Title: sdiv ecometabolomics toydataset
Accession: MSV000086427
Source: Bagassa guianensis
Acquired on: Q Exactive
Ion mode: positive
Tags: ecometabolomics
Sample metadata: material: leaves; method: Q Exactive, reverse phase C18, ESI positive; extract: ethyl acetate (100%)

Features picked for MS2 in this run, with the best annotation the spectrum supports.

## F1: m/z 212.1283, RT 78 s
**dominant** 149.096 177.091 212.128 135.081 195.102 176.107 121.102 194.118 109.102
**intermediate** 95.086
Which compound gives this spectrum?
Ion formula C11H18NO3+; adduct and structure open. Estimated probability 0.97.
Annotated peaks: m/z 212.128 C11H18NO3+ precursor; m/z 195.102 C11H15O3+ loss of NH3; m/z 194.118 C11H16NO2+ loss of H2O; m/z 177.091 C11H13O2+ loss of H2O + NH3; m/z 176.107 C11H14NO+ loss of 2 H2O; m/z 149.096 C10H13O+ loss of CH5NO2; m/z 135.081 C9H11O+ loss of C2H7NO2; m/z 121.102 C9H13+ loss of C2H5NO3; m/z 109.102 C8H13+; m/z 95.086 C7H11+

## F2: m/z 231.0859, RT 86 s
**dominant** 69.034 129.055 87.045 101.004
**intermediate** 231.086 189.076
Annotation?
Ion formula C10H15O6+; adduct and structure open. Estimated probability 1.00.
Candidates, with the chance of each: [(2R,3S)-3,4-diacetyloxy-2-hydroxybutyl] acetate, CC(=O)OCC(O)C(COC(C)=O)OC(C)=O as [M+H-H2O]+: 0.11; 2,3-diacetyloxybut-3-enyl acetate, C=C(OC(C)=O)C(COC(C)=O)OC(C)=O as [M+H]+: 0.03; not listed: 0.86
Annotated peaks: m/z 231.086 C10H15O6+ precursor; m/z 189.076 C8H13O5+ loss of C2H2O; m/z 129.055 C6H9O3+; m/z 87.045 C4H7O2+; m/z 69.034 C4H5O+

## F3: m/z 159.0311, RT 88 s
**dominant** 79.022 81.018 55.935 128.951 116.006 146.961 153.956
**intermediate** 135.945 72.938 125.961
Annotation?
No confident match or formula.
